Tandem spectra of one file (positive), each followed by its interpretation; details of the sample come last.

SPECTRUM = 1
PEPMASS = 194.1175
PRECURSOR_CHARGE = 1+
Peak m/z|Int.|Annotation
58.0658|32.1|C3H8N+
81.0703|23.0|C6H9+
93.0705|44.3|C7H9+
107.0857|59.8|C8H11+ (loss of C3H5NO2)
109.0653|22.5|C7H9O+ (loss of C4H7NO)
109.1013|37.3|C8H13+ (loss of C3H3NO2)
133.1011|19.1|
135.0442|79.9|C8H7O2+ (loss of C3H9N)
135.0805|26.2|C9H11O+ (loss of C2H5NO)
135.1167|84.9|
137.0963|22.8|C9H13O+ (loss of C2H3NO)
141.9702|29.1|
149.0961|31.8|
151.0757|22.5|C9H11O2+ (loss of C2H5N)
151.1119|19.4|C10H15O+ (loss of HNCO)
152.1437|34.5|
170.9734|25.0|
194.1173|100.0|C11H16NO2+ (precursor)
Result: Ion formula C11H16NO2+; adduct and structure open. Estimated probability 0.95. It comes off at 2.3 min.

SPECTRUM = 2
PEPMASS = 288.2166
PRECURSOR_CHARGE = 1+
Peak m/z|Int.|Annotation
57.0707|11.3|C4H9+
71.0498|4.3|C4H7O+
74.0969|100.0|
75.1004|5.6|
81.0705|4.4|C6H9+
83.0860|3.7|
95.0494|3.5|
95.0860|7.5|C7H11+
105.0704|5.3|C8H9+
107.0861|7.1|C8H11+
151.0390|40.6|
166.1972|4.1|
248.9869|5.1|
266.9979|9.1|
Result: Ion formula C15H30NO4+; adduct and structure open. Estimated probability 1.00. It comes off at 1.8 min.

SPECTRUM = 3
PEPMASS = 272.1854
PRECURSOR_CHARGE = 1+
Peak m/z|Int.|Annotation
57.0705|2.3|
58.0658|100.0|C3H8N+
59.0691|3.1|
74.0970|15.1|C4H12N+
81.0704|9.2|C6H9+
84.0813|5.5|C5H10N+
95.0856|2.2|
115.0390|5.9|C5H7O3+
123.1169|21.2|C9H15+
140.1436|6.3|C9H18N+
272.1854|29.0|C14H26NO4+ (precursor)
Result: Likely formula C14H25NO4 ([M+H]+, ion C14H26NO4+). Class: Fatty Acyls. Estimated probability 0.96. It comes off at 1.8 min.
Candidates for C14H25NO4 [M+H]+, with the chance of each: COC(=O)CCC(=O)OC1CC(C)(C)NC(C)(C)C1, p=25%; CC1(C)CC(OC(=O)CCCC(=O)O)CC(C)(C)N1, p=23%; CC(CC(=O)OC1CC(C)(C)NC(C)(C)C1)C(=O)O, p=4%; none of these, p=48%

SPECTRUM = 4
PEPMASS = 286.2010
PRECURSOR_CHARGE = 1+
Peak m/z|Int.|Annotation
57.0705|8.6|C4H9+
74.0970|77.2|
85.0651|6.0|C5H9O+
95.0858|6.0|C7H11+
107.0854|8.1|C8H11+
119.0494|5.5|C8H7O+
121.0642|5.4|C8H9O+
123.0801|6.1|C8H11O+
145.1009|7.8|
147.0441|100.0|C9H7O2+
147.0799|6.6|
148.0472|9.1|
171.0796|7.4|
171.1160|5.6|
187.1114|5.7|C13H15O+ (loss of C2H13NO3)
241.1218|5.7|
244.9925|8.5|
263.0030|8.1|
Result: Ion formula C15H28NO4+; adduct and structure open. Estimated probability 0.99. It comes off at 2.5 min.

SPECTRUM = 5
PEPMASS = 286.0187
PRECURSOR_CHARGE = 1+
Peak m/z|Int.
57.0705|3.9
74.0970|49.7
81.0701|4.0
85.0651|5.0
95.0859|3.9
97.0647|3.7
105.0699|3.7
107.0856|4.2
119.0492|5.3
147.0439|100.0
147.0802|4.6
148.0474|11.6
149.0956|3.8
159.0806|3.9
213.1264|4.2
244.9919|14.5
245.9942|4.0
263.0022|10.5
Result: Unassigned. It comes off at 2.5 min.

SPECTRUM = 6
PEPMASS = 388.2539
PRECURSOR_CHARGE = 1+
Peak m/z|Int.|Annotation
57.0704|8.9|C4H9+
71.0858|2.9|
74.0970|100.0|
75.1003|3.7|
87.0443|3.8|
89.0602|90.7|C4H9O2+
90.0632|6.0|
94.9786|2.6|
107.0864|3.0|
133.0859|37.0|
137.0597|3.0|
149.0231|10.7|C8H5O3+
177.1119|6.7|C8H17O4+
217.1202|2.9|
251.8019|3.0|
267.1750|3.8|
313.1782|3.9|
373.1508|2.8|
Result: Ion formula C16H38NO9+; adduct and structure open. Class: Organooxygen compounds. Estimated probability 0.91. It comes off at 1.9 min.

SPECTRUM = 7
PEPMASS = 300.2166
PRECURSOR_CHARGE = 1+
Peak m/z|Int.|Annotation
57.0704|9.4|C4H9+
58.0657|3.9|
74.0969|100.0|C4H12N+
75.1001|4.0|
81.0705|4.7|C6H9+
84.0811|15.0|C5H10N+
85.0652|5.4|C5H9O+
86.0968|32.5|C5H12N+
102.0916|28.9|C5H12NO+
120.0557|23.8|
123.1167|8.4|C9H15+
131.0858|2.9|
159.1174|3.1|
187.1114|4.0|C13H15O+
204.1131|26.3|
205.1167|4.0|
219.1900|7.6|
300.2176|5.4|C16H30NO4+ (precursor)
Result: Ion formula C16H30NO4+; adduct and structure open. Estimated probability 0.97. It comes off at 1.8 min.

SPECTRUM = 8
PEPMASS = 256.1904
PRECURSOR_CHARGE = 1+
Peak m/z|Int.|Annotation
55.0548|7.2|C4H7+
57.0703|13.6|C4H9+
67.0548|7.4|C5H7+
74.0970|100.0|
81.0701|10.1|C6H9+
95.0858|7.5|C7H11+
105.0699|7.2|C8H9+
109.1014|7.6|C8H13+
119.0854|8.6|C9H11+
121.1011|7.0|
140.0686|6.2|
143.0852|6.7|C11H11+
193.1214|6.4|
199.1118|5.7|
211.1095|12.6|
213.1270|8.1|
229.0499|6.3|
229.1181|5.9|
Result: Ion formula C14H26NO3+; adduct and structure open. Estimated probability 1.00. It comes off at 2.4 min.

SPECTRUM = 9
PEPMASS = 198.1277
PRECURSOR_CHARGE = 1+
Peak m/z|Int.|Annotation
55.9349|5.6|
57.0341|3.2|
74.0970|42.6|
81.0703|3.3|
83.0858|4.1|C6H11+
91.0546|100.0|C7H7+
92.0581|8.4|
93.0701|4.0|
100.0760|14.0|
106.0651|3.2|
128.9508|12.2|
135.0801|3.3|
135.9451|4.3|
146.9615|5.5|
176.9737|3.9|
181.1010|7.0|C14H13+ (loss of NH3)
194.9428|4.0|
198.1278|7.8|C14H16N+ (precursor)
Result: Ion formula C14H16N+; adduct and structure open. Estimated probability 1.00. It comes off at 2.6 min.

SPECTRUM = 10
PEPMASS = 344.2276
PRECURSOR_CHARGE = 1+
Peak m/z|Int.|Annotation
57.0704|6.8|C4H9+
74.0970|100.0|
75.1002|4.8|
89.0601|69.3|C4H9O2+
90.0633|3.0|
107.0854|2.6|
133.0859|36.7|
137.0598|4.3|C8H9O2+
151.0393|3.3|
177.1123|4.5|C8H17O4+
187.1114|2.4|
203.1069|2.7|
221.9645|4.5|
221.9865|2.6|
285.1855|2.5|
299.1267|9.0|
327.1972|3.8|
Result: Ion formula C14H34NO8+; adduct and structure open. Class: Organooxygen compounds. Estimated probability 1.00. It comes off at 1.6 min.

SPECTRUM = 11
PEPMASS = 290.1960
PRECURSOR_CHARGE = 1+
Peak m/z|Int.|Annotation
57.0705|5.2|C4H9+
71.0498|3.0|
74.0970|53.5|
81.0704|3.5|
95.0493|3.0|
101.0602|4.5|C5H9O2+
105.0699|3.0|
107.0854|3.3|
145.0999|3.1|
151.0389|100.0|C8H7O3+
152.0418|12.2|
157.1010|3.2|
162.1280|5.0|C11H16N+
173.0957|3.8|
187.1472|3.7|
248.9872|14.2|
266.9980|26.3|
267.9977|7.3|
Result: Ion formula C14H28NO5+; adduct and structure open. Estimated probability 0.93. It comes off at 1.8 min.

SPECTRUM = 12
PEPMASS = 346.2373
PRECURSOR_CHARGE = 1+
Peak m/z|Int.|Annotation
74.0970|89.6|C4H12N+
95.0859|12.5|C7H11+
107.0858|21.4|C8H11+
119.0855|11.5|C9H11+
121.1013|12.5|
131.0853|19.5|
145.1012|12.7|
147.0444|14.1|C9H7O2+
147.0801|18.2|
149.0963|16.5|
161.0955|11.4|C11H13O+
167.1067|33.3|C10H15O2+
173.1324|40.2|
187.1116|11.0|C13H15O+
227.1787|13.4|C17H23+
269.1901|19.6|C19H25O+ (loss of C2H7NO2)
287.2002|45.5|C19H27O2+ (loss of C2H5NO)
346.2379|100.0|C21H32NO3+ (precursor)
Result: Ion formula C21H32NO3+; adduct and structure open. Estimated probability 0.99. It comes off at 2.6 min.

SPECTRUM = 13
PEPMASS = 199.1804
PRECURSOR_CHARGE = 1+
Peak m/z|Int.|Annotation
55.9351|9.0|
57.0341|10.0|C3H5O+
72.0450|8.3|C3H6NO+
74.0970|100.0|C4H12N+
83.0860|7.9|C6H11+
85.0289|7.3|
93.0700|5.5|C7H9+
95.0857|7.6|C7H11+
100.0760|31.0|C5H10NO+ (loss of C6H13N)
107.0855|6.1|C8H11+ (loss of C3H12N2O)
128.9507|18.4|
135.1167|5.9|
135.9449|8.8|
146.9611|12.5|
153.0904|6.7|
176.9735|7.8|
194.9428|11.1|
199.1801|21.5|C11H23N2O+ (precursor)
Result: Likely formula C11H22N2O ([M+H]+, ion C11H23N2O+). Class: Organic carbonic acids and derivatives. Estimated probability 0.92. It comes off at 2.3 min.
Candidates for C11H22N2O [M+H]+, with the chance of each: 3-cyclohexyl-1,1-diethylurea, CCN(CC)C(=O)NC1CCCCC1, p=45%; none of these, p=55%

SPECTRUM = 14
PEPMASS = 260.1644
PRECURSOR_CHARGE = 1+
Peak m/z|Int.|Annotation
93.0701|3.3|C7H9+
105.0702|5.3|C8H9+
107.0855|3.7|C8H11+
119.0859|4.5|C9H11+
131.0853|6.0|
143.0854|3.4|C11H11+
145.1011|8.6|
157.1011|5.1|
159.0804|5.1|C11H11O+
159.1165|3.7|
171.1167|9.6|
173.1325|6.9|
189.1269|5.9|C13H17O+ (loss of C3H5NO)
199.1114|5.9|C14H15O+ (loss of C2H7NO)
203.1064|3.9|C13H15O2+ (loss of C3H7N)
217.1223|17.3|C14H17O2+ (loss of C2H5N)
245.1168|4.3|
260.1642|100.0|C16H22NO2+ (precursor)
Result: Ion formula C16H22NO2+; adduct and structure open. Estimated probability 0.99. It comes off at 2.9 min.

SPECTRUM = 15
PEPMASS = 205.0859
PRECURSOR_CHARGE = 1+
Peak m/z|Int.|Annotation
105.0704|11.7|C8H9+
119.0496|12.5|C8H7O+ (loss of C4H6O2)
119.0857|9.3|C9H11+ (loss of C3H2O3)
133.1013|9.9|
135.0802|11.0|C9H11O+ (loss of C3H2O2)
145.0646|20.1|C10H9O+ (loss of C2H4O2)
145.1004|9.0|
147.0440|100.0|C9H7O2+ (loss of C3H6O)
147.0804|11.9|
148.0471|9.3|
149.0961|8.4|
159.0802|10.6|C11H11O+ (loss of CH2O2)
159.1168|7.7|
161.0590|7.7|C10H9O2+ (loss of C2H4O)
161.0957|12.3|C11H13O+ (loss of CO2)
163.0757|22.3|C10H11O2+ (loss of C2H2O)
184.9691|18.4|
205.0858|35.2|C12H13O3+ (precursor)
Result: Ion formula C12H13O3+; adduct and structure open. Estimated probability 1.00. It comes off at 2.6 min.

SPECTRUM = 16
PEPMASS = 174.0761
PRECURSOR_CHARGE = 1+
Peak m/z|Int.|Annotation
55.9350|13.0|
56.0501|16.3|C3H6N+
57.0341|100.0|C3H5O+
86.0607|12.2|C4H8NO+ (loss of C3H4O3)
104.0709|26.7|C4H10NO2+ (loss of C3H2O2)
125.0026|11.4|
128.0707|19.6|C6H10NO2+ (loss of CH2O2)
128.9510|23.2|
132.0659|21.8|C5H10NO3+ (loss of C2H2O)
132.0808|20.5|
135.9456|12.3|
146.0811|46.1|C6H12NO3+ (loss of CO)
146.9614|16.1|
148.0968|47.2|
151.9374|12.4|
158.0810|19.1|
160.0515|16.0|
174.0760|41.8|C7H12NO4+ (precursor)
Result: Ion formula C7H12NO4+; adduct and structure open. Estimated probability 0.98. It comes off at 1.3 min.

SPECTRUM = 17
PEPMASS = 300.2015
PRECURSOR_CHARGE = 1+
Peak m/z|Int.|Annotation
57.0706|8.9|C4H9+
74.0970|100.0|
75.1000|3.6|
85.0656|2.4|
86.0967|6.2|
87.0440|2.7|
89.0601|76.0|C4H9O2+
90.0629|2.9|
121.0286|2.8|
123.1168|2.2|
133.0856|27.6|
133.1011|4.0|
161.0582|2.3|
177.1114|4.9|
187.1105|3.3|
195.1221|2.1|
241.1565|2.2|
283.1740|5.0|
Result: Ion formula C12H30NO7+; adduct and structure open. Class: Organooxygen compounds. Estimated probability 1.00. It comes off at 1.3 min.

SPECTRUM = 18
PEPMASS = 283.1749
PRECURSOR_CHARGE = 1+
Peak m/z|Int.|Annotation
55.0548|3.3|
57.0705|8.3|C4H9+
74.0969|53.1|
79.0538|3.2|
81.0706|4.3|C6H9+
85.0653|4.2|C5H9O+
89.0602|100.0|C4H9O2+
93.0706|3.5|
95.0862|5.4|C7H11+
99.0443|5.2|C5H7O2+
107.0495|3.5|
121.0653|3.7|
133.0857|24.3|
145.1005|3.4|
147.0792|3.6|
149.0960|3.9|
268.9766|15.9|
274.2829|3.5|
Result: Hexaethylene glycol, OCCOCCOCCOCCOCCOCCO; C12H26O7, [M+H]+. No standard was run. Class: Organooxygen compounds. Estimated probability 0.93. It comes off at 1.3 min.
Candidates for C12H26O7 [M+H]+, with the chance of each: Hexaethylene glycol, OCCOCCOCCOCCOCCOCCO, p=93%; none of these, p=7%

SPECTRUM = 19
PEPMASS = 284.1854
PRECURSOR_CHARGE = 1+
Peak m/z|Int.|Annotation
57.0704|12.1|C4H9+
74.0970|100.0|
81.0702|7.2|C6H9+
85.0649|6.9|C5H9O+
95.0857|9.4|C7H11+
99.0444|6.2|C5H7O2+
107.0854|9.7|C8H11+
111.0809|6.1|C7H11O+
121.1013|7.8|
133.1012|6.3|
147.0800|6.8|
149.0959|8.2|
157.1005|6.8|
159.0795|6.3|
173.0938|6.0|
187.1106|6.5|
197.1330|6.0|
227.1423|9.2|
Result: Ion formula C15H26NO4+; adduct and structure open. Estimated probability 1.00. It comes off at 2.4 min.

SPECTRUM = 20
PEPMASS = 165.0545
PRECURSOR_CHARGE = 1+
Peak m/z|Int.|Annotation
84.9601|3.8|
91.0546|5.6|C7H7+ (loss of C2H2O3)
107.0858|2.6|
119.0493|29.2|C8H7O+ (loss of CH2O2)
120.0526|2.9|
147.0439|100.0|C9H7O2+ (loss of H2O)
148.0473|10.9|
Result: Ion formula C9H9O3+; adduct and structure open. Class: Cinnamic acids and derivatives. Estimated probability 1.00. It comes off at 2.5 min.

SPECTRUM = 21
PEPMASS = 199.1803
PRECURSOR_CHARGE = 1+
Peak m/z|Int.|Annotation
55.0548|5.3|C4H7+
56.0502|3.7|
57.0341|14.2|C3H5O+
57.0704|6.8|C4H9+
69.0702|6.9|C5H9+
72.0449|9.4|C3H6NO+
74.0970|100.0|C4H12N+
75.1001|4.2|
81.0451|3.7|
83.0859|8.6|C6H11+
98.0713|4.1|
100.0760|28.1|C5H10NO+ (loss of C6H13N)
114.0547|3.2|
117.1020|3.7|
126.0158|4.1|
145.1012|4.3|
152.0317|5.1|
199.1799|21.3|C11H23N2O+ (precursor)
Result: Likely formula C11H22N2O ([M+H]+, ion C11H23N2O+). Class: Organic carbonic acids and derivatives. Estimated probability 0.92. It comes off at 0.4 min.
Candidates for C11H22N2O [M+H]+, with the chance of each: 3-cyclohexyl-1,1-diethylurea, CCN(CC)C(=O)NC1CCCCC1, p=20%; none of these, p=80%

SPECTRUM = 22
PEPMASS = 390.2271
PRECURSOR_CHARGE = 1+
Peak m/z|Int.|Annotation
58.0658|29.7|C3H8N+
60.0450|19.2|C2H6NO+
74.0970|56.6|C4H12N+
100.0760|16.4|C5H10NO+
107.0859|26.7|C8H11+
109.1015|16.2|C8H13+
145.0650|22.0|C10H9O+
147.0805|27.3|
163.0755|19.4|C10H11O2+
251.1802|16.5|C19H23+
267.1740|36.3|C19H23O+
269.1900|33.0|C19H25O+
285.1839|30.7|
313.1796|21.2|C20H25O3+ (loss of C2H7NO2)
315.1949|31.8|C20H27O3+ (loss of C2H5NO2)
330.2050|15.4|
331.1890|24.3|
390.2280|100.0|C22H32NO5+ (precursor)
Result: Ion formula C22H32NO5+; adduct and structure open. Estimated probability 0.94. It comes off at 2.7 min.

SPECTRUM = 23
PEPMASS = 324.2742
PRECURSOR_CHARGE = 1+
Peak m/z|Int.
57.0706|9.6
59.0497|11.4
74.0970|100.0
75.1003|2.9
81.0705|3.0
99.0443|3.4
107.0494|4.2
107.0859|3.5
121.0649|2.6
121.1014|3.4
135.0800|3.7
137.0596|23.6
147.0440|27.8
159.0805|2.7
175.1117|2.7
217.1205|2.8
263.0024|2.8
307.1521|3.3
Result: Not annotated. It comes off at 2.6 min.

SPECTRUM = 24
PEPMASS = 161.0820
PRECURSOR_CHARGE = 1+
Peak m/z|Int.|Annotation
54.0345|19.6|C3H4N+
67.0298|12.6|C3H3N2+ (loss of C5H6N2)
68.0501|62.8|C4H6N+ (loss of C4H3N3)
79.0297|25.9|C4H3N2+ (loss of C4H6N2)
83.0372|14.8|
92.0498|11.5|C6H6N+ (loss of C2H3N3)
93.0451|83.1|C5H5N2+ (loss of C3H4N2)
95.0607|25.5|C5H7N2+ (loss of C3H2N2)
96.0448|33.7|
104.0708|14.1|
105.0339|12.7|
105.0703|21.1|
119.0604|21.4|C7H7N2+ (loss of CH2N2)
120.0558|100.0|C6H6N3+ (loss of C2H3N)
121.0645|35.3|C6H7N3+•
133.0648|61.8|
134.0706|24.1|
161.0820|97.9|C8H9N4+ (precursor)
Result: Ion formula C8H9N4+; adduct and structure open. Estimated probability 1.00. It comes off at 0.2 min.

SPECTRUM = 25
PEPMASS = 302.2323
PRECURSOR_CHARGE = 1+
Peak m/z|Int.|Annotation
57.0705|14.5|C4H9+
74.0970|100.0|C4H12N+
75.1002|5.0|
81.0704|5.4|C6H9+
90.9769|5.0|
95.0862|4.3|C7H11+
107.0858|4.0|C8H11+
109.0650|4.8|C7H9O+
135.1174|4.8|
147.0797|4.8|
149.0942|4.7|
197.8906|5.8|
208.8828|9.2|
221.1189|14.7|
226.8938|14.6|
253.8791|7.3|
289.2357|4.9|
Result: Ion formula C16H32NO4+; adduct and structure open. Estimated probability 0.95. It comes off at 0.8 min.

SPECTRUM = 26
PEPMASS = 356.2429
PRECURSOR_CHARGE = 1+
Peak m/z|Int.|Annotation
57.0705|8.0|C4H9+
74.0970|100.0|
75.1002|3.8|
125.0595|2.2|
137.0597|18.6|C8H9O2+
151.0391|2.6|
153.0546|12.9|C8H9O3+
165.0549|2.4|
175.0751|4.4|C11H11O2+
189.0906|3.0|
219.1012|2.9|
Result: Ion formula C19H34NO5+; adduct and structure open. Estimated probability 0.96. It comes off at 2.8 min.

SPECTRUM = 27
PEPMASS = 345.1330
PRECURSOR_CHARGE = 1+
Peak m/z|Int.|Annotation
74.0970|35.7|
175.0755|12.3|C11H11O2+
201.0911|7.2|C13H13O2+
213.0910|8.6|C14H13O2+
221.0959|6.2|C16H13O+
225.0906|6.6|C15H13O2+
227.1066|6.4|C15H15O2+
229.0855|9.2|C14H13O3+
239.1060|11.3|C16H15O2+
251.1068|6.3|C17H15O2+ (loss of C2H6O4)
253.1219|21.3|C17H17O2+ (loss of C2H4O4)
254.1255|5.5|
263.1068|6.5|C18H15O2+ (loss of CH6O4)
271.1324|12.7|C17H19O3+ (loss of C2H2O3)
281.1169|9.8|C18H17O3+ (loss of CH2O2 + H2O)
299.1275|100.0|C18H19O4+ (loss of CH2O2)
300.1308|22.9|
345.1322|21.0|C19H21O6+ (precursor)
Result: Likely formula C19H20O6 ([M+H]+, ion C19H21O6+). Estimated probability 0.93. It comes off at 2.4 min.

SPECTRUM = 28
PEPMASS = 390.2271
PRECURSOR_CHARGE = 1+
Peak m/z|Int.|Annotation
58.0656|13.3|C3H8N+
60.0450|15.1|C2H6NO+
74.0970|100.0|C4H12N+
107.0853|16.3|C8H11+
133.1008|12.2|
145.0647|11.3|C10H9O+
147.0804|32.5|
149.0230|19.8|C8H5O3+
161.0961|13.9|C11H13O+
251.1782|17.7|
267.1734|17.0|
269.1898|31.1|C19H25O+
285.1841|17.0|
297.1836|15.6|
313.1779|20.8|
315.1945|37.2|
331.1900|13.0|C20H27O4+ (loss of C2H5NO)
390.2277|64.4|C22H32NO5+ (precursor)
Result: Ion formula C22H32NO5+; adduct and structure open. Estimated probability 0.94. It comes off at 2.2 min.

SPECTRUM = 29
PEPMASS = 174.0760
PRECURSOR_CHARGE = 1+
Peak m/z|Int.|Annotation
56.0501|10.6|C3H6N+
57.0342|60.5|C3H5O+
62.0607|100.0|C2H8NO+
70.0294|19.7|C3H4NO+
74.0242|51.7|C2H4NO2+
86.0605|9.7|C4H8NO+ (loss of C3H4O3)
88.0398|14.1|C3H6NO2+ (loss of C4H6O2)
104.0710|18.0|C4H10NO2+ (loss of C3H2O2)
128.0707|13.8|C6H10NO2+ (loss of CH2O2)
128.9510|14.1|
131.0815|41.2|
132.0658|9.8|C5H10NO3+ (loss of C2H2O)
132.0805|12.8|
146.0811|27.6|C6H12NO3+ (loss of CO)
148.0968|30.0|
158.0818|10.1|
160.0516|19.2|
174.0762|30.4|C7H12NO4+ (precursor)
Result: Ion formula C7H12NO4+; adduct and structure open. Estimated probability 0.99. It comes off at 1.7 min.

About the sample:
Source given for the study: environmental samples
Acquired on: Q Exactive HF
Preparation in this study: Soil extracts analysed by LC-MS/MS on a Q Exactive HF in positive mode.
Setting: forest
Method: positive mode LC-MS/MS, Q Exactive HF
Material: forest soil
Data set: Tuebingen Forest Soil Meta-Metabolome
